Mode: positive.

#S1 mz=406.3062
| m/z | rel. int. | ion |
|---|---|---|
| 96.069 | 5 |  |
| 109.076 | 30 | C6H9N2+ |
| 126.102 | 12 | C6H12N3+ |
| 153.066 | 17 | C7H9N2O2+ |
| 170.092 | 23 | C7H12N3O2+ |
| 344.308 | 4 |  |
| 360.300 | 8 | C22H38N3O+ loss of CH2O2 |
| 362.319 | 24 |  |
| 363.320 | 7 |  |
| 406.306 | 100 | C23H40N3O3+ (precursor) |
What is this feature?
Likely formula C23H39N3O3 ([M+H]+, ion C23H40N3O3+). Class: Carboxylic acids and derivatives. It comes off at 383 s.

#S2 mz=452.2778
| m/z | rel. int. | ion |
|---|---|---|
| 104.107 | 3 |  |
| 121.099 | 3 |  |
| 135.116 | 3 |  |
| 155.010 | 3 |  |
| 184.071 | 3 |  |
| 237.218 | 3 |  |
| 280.264 | 15 | C18H34NO+ |
| 281.266 | 4 |  |
| 311.258 | 100 | C19H35O3+ |
| 312.261 | 19 |  |
Best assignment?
[M+H]+ of LPE 16:1, C21H42NO7P (rule-based lipid annotation). It comes off at 393 s.

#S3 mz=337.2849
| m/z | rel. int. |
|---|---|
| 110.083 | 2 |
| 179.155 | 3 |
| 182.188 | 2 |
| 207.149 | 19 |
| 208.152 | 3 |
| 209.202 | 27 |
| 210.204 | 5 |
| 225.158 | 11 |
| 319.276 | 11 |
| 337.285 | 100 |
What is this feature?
No confident match or formula. It comes off at 394 s.

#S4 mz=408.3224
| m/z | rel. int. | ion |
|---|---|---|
| 96.068 | 5 |  |
| 109.076 | 41 | C6H9N2+ |
| 126.101 | 23 | C6H12N3+ |
| 153.065 | 23 | C7H9N2O2+ |
| 170.092 | 29 | C7H12N3O2+ |
| 362.317 | 10 | C22H40N3O+ loss of CH2O2 |
| 364.332 | 35 | C22H42N3O+ loss of CO2 |
| 365.331 | 7 |  |
| 390.307 | 4 |  |
| 408.322 | 100 | C23H42N3O3+ (precursor) |
Annotation?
Likely formula C23H41N3O3 ([M+H]+, ion C23H42N3O3+). Class: Carboxylic acids and derivatives. It comes off at 408 s.
Ranked candidates for C23H41N3O3 [M+H]+: CCCCCCCCCCCCCCCC(=O)NC(Cc1cncn1C)C(=O)O (in silico), p=0.22; none of these, p=0.78

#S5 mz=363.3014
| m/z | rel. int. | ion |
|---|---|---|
| 110.083 | 3 |  |
| 111.091 | 6 | C6H11N2+ |
| 124.100 | 3 |  |
| 151.122 | 3 | C9H15N2+ |
| 165.139 | 5 | C10H17N2+ |
| 167.154 | 13 | C10H19N2+ |
| 265.192 | 3 |  |
| 293.221 | 5 | C17H29N2O2+ loss of C5H10 |
| 345.289 | 5 | C22H37N2O+ loss of H2O |
| 363.301 | 100 | C22H39N2O2+ (precursor) |
Which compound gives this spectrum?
Ion formula C22H39N2O2+; adduct and structure open. It comes off at 411 s.

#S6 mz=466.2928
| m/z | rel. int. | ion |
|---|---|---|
| 98.983 | 5 |  |
| 104.107 | 6 | C5H14NO+ |
| 124.999 | 4 |  |
| 135.116 | 3 |  |
| 155.010 | 4 | C3H8O5P+ |
| 184.072 | 9 | C5H15NO4P+ |
| 294.278 | 16 | C19H36NO+ |
| 295.281 | 4 |  |
| 325.273 | 100 | C20H37O3+ |
| 326.277 | 21 |  |
Best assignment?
Ion formula C22H45NO7P+; adduct and structure open. Class: Glycerophospholipids. It comes off at 412 s.

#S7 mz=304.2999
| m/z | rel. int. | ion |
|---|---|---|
| 91.054 | 81 | C7H7+ |
| 92.057 | 8 |  |
| 212.237 | 100 | C14H30N+ loss of C7H8 |
| 213.239 | 17 |  |
| 215.109 | 3 |  |
| 245.118 | 2 |  |
| 304.300 | 87 | C21H38N+ (precursor) |
What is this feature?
[M]+ of C21H38N: Benzododecinium, CCCCCCCCCCCC[N+](C)(C)Cc1ccccc1, or an isomer much like it. Class: Benzene and substituted derivatives. It comes off at 415 s.
Ranked candidates for C21H38N [M]+: Benzododecinium, CCCCCCCCCCCC[N+](C)(C)Cc1ccccc1, p=0.97; none of these, p=0.03

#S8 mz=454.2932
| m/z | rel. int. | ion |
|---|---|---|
| 98.984 | 3 |  |
| 155.010 | 3 |  |
| 282.280 | 19 | C18H36NO+ |
| 283.282 | 4 |  |
| 313.274 | 100 | C19H37O3+ |
| 314.278 | 19 |  |
| 315.278 | 3 |  |
Which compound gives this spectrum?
LPE 16:0, C21H44NO7P, [M+H]+; lysophosphatidylethanolamine by its class-specific fragments. It comes off at 417 s.

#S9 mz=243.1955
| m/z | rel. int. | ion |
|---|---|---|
| 67.054 | 18 | C5H7+ |
| 81.069 | 23 | C6H9+ |
| 83.087 | 16 |  |
| 93.070 | 11 | C7H9+ |
| 95.086 | 100 | C7H11+ |
| 109.100 | 85 | C8H13+ |
| 123.115 | 14 |  |
| 133.102 | 11 |  |
| 165.164 | 19 | C12H21+ loss of C2H6O3 |
| 183.173 | 8 |  |
What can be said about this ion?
Likely formula C14H26O3 ([M+H]+, ion C14H27O3+). It comes off at 420 s.
Ranked candidates for C14H26O3 [M+H]+: 13-keto myristic acid, CC(=O)CCCCCCCCCCCC(=O)O, p=0.11; none of these, p=0.89

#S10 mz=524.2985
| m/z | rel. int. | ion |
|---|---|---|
| 88.039 | 6 | C3H6NO2+ |
| 98.984 | 11 | H4O4P+ |
| 155.011 | 13 |  |
| 173.020 | 13 | C3H10O6P+ |
| 184.073 | 12 |  |
| 265.254 | 6 |  |
| 287.157 | 6 |  |
| 339.290 | 100 | C21H39O3+ |
| 340.293 | 26 |  |
| 352.284 | 14 | C21H38NO3+ |
What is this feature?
Tentative: LPS 18:1 (C24H46NO9P, [M+H]+). It comes off at 421 s.

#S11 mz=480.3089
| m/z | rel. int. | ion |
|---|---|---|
| 81.069 | 3 |  |
| 109.100 | 3 |  |
| 135.116 | 7 | C10H15+ |
| 196.082 | 9 |  |
| 247.242 | 7 | C18H31+ |
| 265.254 | 5 |  |
| 308.296 | 8 |  |
| 313.275 | 17 | C19H37O3+ |
| 339.290 | 100 | C21H39O3+ |
| 340.293 | 28 |  |
Identity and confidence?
Level 3: LPE 18:1 | C23H46NO7P | [M+H]+. It comes off at 422 s.

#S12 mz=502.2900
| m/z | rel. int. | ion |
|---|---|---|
| 120.966 | 7 |  |
| 195.002 | 11 | C3H9NaO6P+ |
| 339.291 | 23 |  |
| 340.292 | 7 |  |
| 363.288 | 6 | C21H40NaO3+ |
| 379.285 | 5 |  |
| 441.238 | 12 | C21H39NaO6P+ loss of C2H7NO |
| 459.248 | 100 | C21H41NaO7P+ loss of C2H5N |
| 460.254 | 32 |  |
| 502.287 | 8 | C23H46NNaO7P+ (precursor) |
Annotation?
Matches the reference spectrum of LPE 18:1: C23H46NO7P, ion [M+Na]+. The chain is known only by its carbons and double bonds. Compound class: lysophosphatidylethanolamine. It comes off at 428 s.

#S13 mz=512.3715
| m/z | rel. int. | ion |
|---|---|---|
| 86.097 | 9 | C5H12N+ |
| 104.106 | 77 | C5H14NO+ |
| 124.999 | 25 | C2H6O4P+ |
| 181.027 | 11 |  |
| 184.073 | 53 | C5H15NO4P+ |
| 240.099 | 15 | C8H19NO5P+ |
| 258.110 | 100 | C8H21NO6P+ |
| 259.113 | 10 |  |
| 480.345 | 65 | C24H51NO6P+ loss of CH4O |
| 481.349 | 19 |  |
What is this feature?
Likely formula C25H54NO7P ([M+H]+, ion C25H55NO7P+). It comes off at 429 s.
Ranked candidates for C25H54NO7P [M+H]+: 1-O-(2-methoxyhexadecyl)-glycerol-3-phosphocholine, CCCCCCCCCCCCCCC(COCC(O)COP(=O)([O-])OCC[N+](C)(C)C)OC, p=0.23; CCCCCCCCCCCCCCCC(OC)OCC(O)COP(=O)([O-])OCC[N+](C)(C)C (in silico), p=0.13; none of these, p=0.64

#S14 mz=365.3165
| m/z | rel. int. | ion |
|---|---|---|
| 207.186 | 1 | C13H23N2+ |
| 209.201 | 19 | C13H25N2+ |
| 210.205 | 3 |  |
| 235.180 | 13 | C14H23N2O+ |
| 236.184 | 2 |  |
| 253.191 | 12 | C14H25N2O2+ |
| 254.193 | 2 |  |
| 347.306 | 5 | C22H39N2O+ loss of H2O |
| 348.309 | 1 |  |
| 365.317 | 100 | C22H41N2O2+ (precursor) |
Which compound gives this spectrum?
Ion formula C22H41N2O2+; adduct and structure open. It comes off at 430 s.

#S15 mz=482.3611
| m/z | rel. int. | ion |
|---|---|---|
| 86.097 | 10 | C5H12N+ |
| 104.107 | 86 | C5H14NO+ |
| 124.999 | 32 | C2H6O4P+ |
| 166.063 | 6 | C5H13NO3P+ |
| 181.026 | 7 |  |
| 184.073 | 100 | C5H15NO4P+ |
| 185.076 | 6 |  |
| 240.098 | 6 |  |
| 480.346 | 22 |  |
| 482.361 | 69 | C24H53NO6P+ (precursor) |
What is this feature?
LPC O-16:0, C24H52NO6P, [M+H]+ (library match). Compound class: ether lysophosphatidylcholine. It comes off at 431 s.

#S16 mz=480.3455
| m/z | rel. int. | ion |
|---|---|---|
| 86.096 | 16 | C5H12N+ |
| 104.107 | 60 | C5H14NO+ |
| 105.110 | 3 |  |
| 125.000 | 43 | C2H6O4P+ |
| 166.063 | 7 | C5H13NO3P+ |
| 181.026 | 24 | C5H10O5P+ |
| 184.073 | 100 | C5H15NO4P+ |
| 185.076 | 5 |  |
| 240.099 | 22 | C8H19NO5P+ |
| 480.346 | 77 | C24H51NO6P+ (precursor) |
Which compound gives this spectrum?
Ion formula C24H51NO6P+; adduct and structure open. Class: Glycerophospholipids. It comes off at 432 s.

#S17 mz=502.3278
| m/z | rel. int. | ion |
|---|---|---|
| 86.096 | 2 | C5H12N+ |
| 104.106 | 21 | C5H14NO+ |
| 146.983 | 7 |  |
| 365.307 | 2 |  |
| 443.254 | 100 | C21H41NaO6P+ loss of C3H9N |
| 444.256 | 18 |  |
| 445.270 | 37 | C21H43NaO6P+ loss of C3H7N |
| 446.270 | 6 |  |
| 502.328 | 11 | C24H50NNaO6P+ (precursor) |
Identity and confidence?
Tentative: LPC O-16:1 (C24H50NO6P, [M+Na]+). (ether lysophosphatidylcholine). It comes off at 432 s.

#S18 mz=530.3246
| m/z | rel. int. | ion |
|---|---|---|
| 93.073 | 7 |  |
| 107.084 | 8 |  |
| 176.993 | 16 |  |
| 195.002 | 36 |  |
| 339.292 | 24 | C24H37N+• |
| 358.312 | 22 |  |
| 359.313 | 10 |  |
| 389.306 | 100 | C25H41O3+ |
| 390.308 | 25 |  |
| 473.256 | 8 |  |
Annotation?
lysophosphatidylethanolamine; LPE 22:4; C27H48NO7P; [M+H]+. It comes off at 434 s.

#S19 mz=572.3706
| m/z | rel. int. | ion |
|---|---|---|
| 104.107 | 14 | C5H14NO+ |
| 124.997 | 5 |  |
| 184.073 | 100 | C5H15NO4P+ |
| 185.073 | 5 |  |
| 235.085 | 13 | C12H13NO4+• |
| 443.253 | 6 | C23H40O6P+ |
| 554.357 | 4 |  |
| 572.370 | 21 | C30H55NO7P+ (precursor) |
Best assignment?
Lipid: LPC 22:4 (C30H54NO7P, [M+H]+). It comes off at 438 s.

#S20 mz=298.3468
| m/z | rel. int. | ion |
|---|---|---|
| 156.174 | 2 | C10H22N+ |
| 158.190 | 14 | C10H24N+ |
| 159.193 | 1 |  |
| 184.204 | 1 |  |
| 186.221 | 14 | C12H28N+ |
| 187.223 | 2 |  |
| 298.347 | 100 | C20H44N+ (precursor) |
Best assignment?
Ion formula C20H44N+; adduct and structure open. Class: Organonitrogen compounds. It comes off at 440 s.

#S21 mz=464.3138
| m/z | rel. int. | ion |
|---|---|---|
| 121.064 | 16 | C8H9O+ |
| 122.069 | 5 |  |
| 225.122 | 5 |  |
| 292.300 | 100 | C20H38N+ |
| 293.303 | 12 |  |
| 310.309 | 34 | C20H40NO+ |
| 311.312 | 6 |  |
| 390.276 | 11 | C20H41NO4P+ loss of C3H6O2 |
| 446.297 | 10 |  |
| 464.314 | 9 | C23H47NO6P+ (precursor) |
What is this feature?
Likely formula C23H46NO6P ([M+H]+, ion C23H47NO6P+). Class: Glycerophospholipids. It comes off at 443 s.
Ranked candidates for C23H46NO6P [M+H]+: CCCCCC=CCC=CCCCCCCCCNCCOP(=O)(O)OCC(O)CO (in silico), p=0.14; none of these, p=0.86

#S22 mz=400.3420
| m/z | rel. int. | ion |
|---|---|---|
| 85.029 | 90 | C4H5O2+ |
| 121.069 | 5 |  |
| 144.103 | 16 | C7H14NO2+ |
| 201.190 | 6 |  |
| 239.238 | 7 |  |
| 283.266 | 7 |  |
| 341.267 | 12 | C20H37O4+ loss of C3H9N |
| 400.342 | 100 | C23H46NO4+ (precursor) |
Best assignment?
[M+H]+ of CAR 16:0, C23H45NO4 (rule-based lipid annotation). It comes off at 445 s.

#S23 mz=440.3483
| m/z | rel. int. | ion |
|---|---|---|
| 107.085 | 6 | C8H11+ |
| 113.071 | 27 | C5H9N2O+ |
| 115.085 | 7 | C5H11N2O+ |
| 121.101 | 7 | C9H13+ |
| 135.117 | 9 | C10H15+ |
| 149.133 | 6 | C11H17+ |
| 159.076 | 100 | C6H11N2O3+ |
| 247.241 | 6 | C18H31+ |
| 265.255 | 17 |  |
| 423.321 | 6 | C24H43N2O4+ loss of NH3 |
Identity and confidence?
FA 18:1 amide of citrulline, C24H45N3O4, [M+H]+ (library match). It comes off at 450 s.

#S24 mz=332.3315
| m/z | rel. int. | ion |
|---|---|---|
| 91.054 | 45 | C7H7+ |
| 92.057 | 3 |  |
| 240.268 | 83 | C16H34N+ loss of C7H8 |
| 241.272 | 17 |  |
| 332.331 | 100 | C23H42N+ (precursor) |
Annotation?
[M]+ of C23H42N: Benzyl-dimethyl-tetradecylammonium, CCCCCCCCCCCCCC[N+](C)(C)Cc1ccccc1, or an isomer much like it. Class: Benzene and substituted derivatives. It comes off at 455 s.
Ranked candidates for C23H42N [M]+: Benzyl-dimethyl-tetradecylammonium, CCCCCCCCCCCCCC[N+](C)(C)Cc1ccccc1, p=0.97; none of these, p=0.03

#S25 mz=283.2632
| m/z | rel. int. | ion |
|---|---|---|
| 83.085 | 42 | C6H11+ |
| 93.070 | 60 | C7H9+ |
| 95.086 | 70 | C7H11+ |
| 97.064 | 44 | C6H9O+ |
| 97.101 | 44 | C7H13+ |
| 107.085 | 77 | C8H11+ |
| 109.101 | 48 | C8H13+ |
| 121.101 | 84 | C9H13+ |
| 135.117 | 100 | C10H15+ |
| 149.132 | 65 | C11H17+ |
Which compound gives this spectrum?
Ion formula C18H35O2+; adduct and structure open. Class: Fatty Acyls. It comes off at 458 s.

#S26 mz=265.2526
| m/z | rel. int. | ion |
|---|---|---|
| 93.069 | 38 | C7H9+ |
| 95.086 | 96 |  |
| 97.101 | 39 | C7H13+ |
| 107.086 | 76 | C8H11+ |
| 109.101 | 67 | C8H13+ |
| 121.100 | 92 | C9H13+ |
| 135.116 | 100 | C10H15+ |
| 149.132 | 58 | C11H17+ |
| 247.245 | 44 |  |
| 265.254 | 44 | C18H33O+ (precursor) |
Annotation?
Ion formula C18H33O+; adduct and structure open. It comes off at 459 s.

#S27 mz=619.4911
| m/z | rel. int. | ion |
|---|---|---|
| 321.240 | 100 | C18H34NaO3+ |
| 322.244 | 19 |  |
| 393.971 | 6 |  |
| 413.976 | 5 |  |
| 415.975 | 5 |  |
| 455.986 | 6 |  |
| 475.994 | 7 |  |
| 477.990 | 10 |  |
| 540.007 | 36 |  |
| 558.017 | 12 |  |
Best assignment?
Ion formula C36H68NaO6+; adduct and structure open. It comes off at 472 s.

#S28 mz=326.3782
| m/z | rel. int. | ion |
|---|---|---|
| 72.080 | 1 | C4H10N+ |
| 184.206 | 2 | C12H26N+ |
| 186.221 | 20 | C12H28N+ |
| 187.223 | 3 |  |
| 214.251 | 1 |  |
| 326.378 | 100 | C22H48N+ (precursor) |
Which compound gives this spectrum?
[M]+ of C22H48N: Didecyl-dimethylammonium, CCCCCCCCCC[N+](C)(C)CCCCCCCCCC, or an isomer much like it. Class: Organonitrogen compounds. It comes off at 478 s.
Ranked candidates for C22H48N [M]+: Didecyl-dimethylammonium, CCCCCCCCCC[N+](C)(C)CCCCCCCCCC, p=0.96; none of these, p=0.04

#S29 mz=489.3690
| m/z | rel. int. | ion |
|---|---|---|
| 121.064 | 100 | C8H9O+ |
| 122.068 | 13 |  |
| 138.091 | 39 | C8H12NO+ |
| 225.123 | 23 | C11H17N2O3+ |
| 263.048 | 19 |  |
| 319.109 | 37 |  |
| 375.172 | 42 |  |
| 376.177 | 11 |  |
| 471.359 | 24 | C29H47N2O3+ loss of H2O |
| 472.361 | 9 |  |
Annotation?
Likely formula C29H48N2O4 ([M+H]+, ion C29H49N2O4+). It comes off at 481 s.
Ranked candidates for C29H48N2O4 [M+H]+: CCCCCCCCC=CCCCCCCCC(=O)NC(CO)C(=O)NCCc1ccc(O)cc1 (in silico), p=0.21; none of these, p=0.79

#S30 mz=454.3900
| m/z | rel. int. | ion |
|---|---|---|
| 85.028 | 48 | C4H5O2+ |
| 95.085 | 5 | C7H11+ |
| 109.100 | 11 |  |
| 144.101 | 16 | C7H14NO2+ |
| 211.205 | 22 | C14H27O+ |
| 229.217 | 46 | C14H29O2+ |
| 247.226 | 14 | C14H31O3+ |
| 386.265 | 6 |  |
| 395.314 | 9 | C24H43O4+ loss of C3H9N |
| 454.391 | 100 | C27H52NO4+ (precursor) |
Annotation?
CAR 20:1, C27H51NO4, [M+H]+; acylcarnitine by its class-specific fragments. Double-bond position and branching are not determined. It comes off at 491 s.

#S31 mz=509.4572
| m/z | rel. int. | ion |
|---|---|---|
| 95.086 | 18 | C7H11+ |
| 97.101 | 19 | C7H13+ |
| 121.102 | 30 |  |
| 123.117 | 20 | C9H15+ |
| 135.116 | 36 | C10H15+ |
| 149.132 | 30 | C11H17+ |
| 163.147 | 29 | C12H19+ |
| 219.210 | 63 | C16H27+ |
| 237.221 | 100 | C16H29O+ |
| 238.224 | 24 |  |
What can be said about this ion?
Ion formula C32H61O4+; adduct and structure open. Class: Fatty Acyls. It comes off at 503 s.

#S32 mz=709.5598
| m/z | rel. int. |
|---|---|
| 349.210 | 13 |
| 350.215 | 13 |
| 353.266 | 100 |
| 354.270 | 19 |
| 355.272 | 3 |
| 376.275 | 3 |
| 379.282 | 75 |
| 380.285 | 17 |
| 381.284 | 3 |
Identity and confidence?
Unassigned. It comes off at 509 s.

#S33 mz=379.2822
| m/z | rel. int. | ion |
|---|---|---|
| 121.065 | 14 | C8H9O+ |
| 122.069 | 5 |  |
| 123.071 | 1 |  |
| 339.221 | 3 |  |
| 340.226 | 1 |  |
| 379.283 | 100 | C21H40NaO4+ (precursor) |
What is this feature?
[M+Na]+ of MG 18:1, C21H40O4. This ion alone may not settle the call. It comes off at 515 s.

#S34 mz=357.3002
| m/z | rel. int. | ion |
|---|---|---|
| 95.085 | 68 | C7H11+ |
| 97.101 | 33 | C7H13+ |
| 107.086 | 40 | C8H11+ |
| 109.101 | 45 | C8H13+ |
| 121.101 | 94 | C9H13+ |
| 135.116 | 100 | C10H15+ |
| 149.132 | 50 | C11H17+ |
| 247.242 | 64 | C18H31+ |
| 265.253 | 84 | C18H33O+ loss of C3H8O3 |
| 339.290 | 50 | C21H39O3+ loss of H2O |
What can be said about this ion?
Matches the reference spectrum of MG 18:1: C21H40O4, ion [M+H]+. (monoacylglycerol). It comes off at 515 s.

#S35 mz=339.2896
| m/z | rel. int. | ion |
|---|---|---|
| 81.070 | 19 | C6H9+ |
| 83.086 | 25 | C6H11+ |
| 93.070 | 19 | C7H9+ |
| 95.086 | 27 | C7H11+ |
| 97.101 | 26 | C7H13+ |
| 107.085 | 23 | C8H11+ |
| 109.101 | 24 | C8H13+ |
| 121.101 | 30 | C9H13+ |
| 135.116 | 37 | C10H15+ |
| 339.290 | 100 | C21H39O3+ (precursor) |
Best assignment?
Ion formula C21H39O3+; adduct and structure open. Class: Glycerolipids. May be an in-source fragment of S34. It comes off at 516 s.

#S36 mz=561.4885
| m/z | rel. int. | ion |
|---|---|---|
| 95.085 | 14 | C7H11+ |
| 109.101 | 14 | C8H13+ |
| 123.116 | 10 | C9H15+ |
| 293.247 | 11 | C19H33O2+ |
| 307.265 | 12 |  |
| 391.357 | 10 | C26H47O2+ |
| 405.374 | 10 | C27H49O2+ |
| 419.388 | 10 | C28H51O2+ |
| 543.478 | 22 | C36H63O3+ loss of H2O |
| 561.488 | 100 | C36H65O4+ (precursor) |
Best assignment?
Ion formula C36H65O4+; adduct and structure open. Class: Fatty Acyls. It comes off at 518 s.

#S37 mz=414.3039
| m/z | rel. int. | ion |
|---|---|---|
| 93.069 | 5 | C7H9+ |
| 95.086 | 7 | C7H11+ |
| 102.057 | 9 |  |
| 104.053 | 43 | C4H10NS+ |
| 121.100 | 7 |  |
| 133.031 | 79 | C5H9O2S+ |
| 150.058 | 100 | C5H12NO2S+ |
| 151.061 | 5 |  |
| 320.298 | 5 |  |
| 366.300 | 46 | C22H40NO3+ loss of CH4S |
Which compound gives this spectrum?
Lipid FA 18:1 amide of methionine (C23H43NO3S, [M+H]+), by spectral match. It comes off at 520 s.

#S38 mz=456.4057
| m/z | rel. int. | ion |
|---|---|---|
| 85.028 | 53 | C4H5O2+ |
| 85.103 | 2 |  |
| 86.032 | 2 |  |
| 109.098 | 2 |  |
| 144.101 | 10 | C7H14NO2+ |
| 295.300 | 4 | C20H39O+ |
| 313.311 | 2 |  |
| 397.330 | 20 | C24H45O4+ loss of C3H9N |
| 398.335 | 4 |  |
| 456.405 | 100 | C27H54NO4+ (precursor) |
What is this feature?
acylcarnitine; CAR 20:0; C27H53NO4; [M+H]+. It comes off at 523 s.

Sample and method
Source given for the study: food metagenome
Mass spectrometer: maXis
Material: ground meat
Extract: ethanol-water (19:1)
Method: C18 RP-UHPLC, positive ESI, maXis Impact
Strain: conventional ground beef
Title: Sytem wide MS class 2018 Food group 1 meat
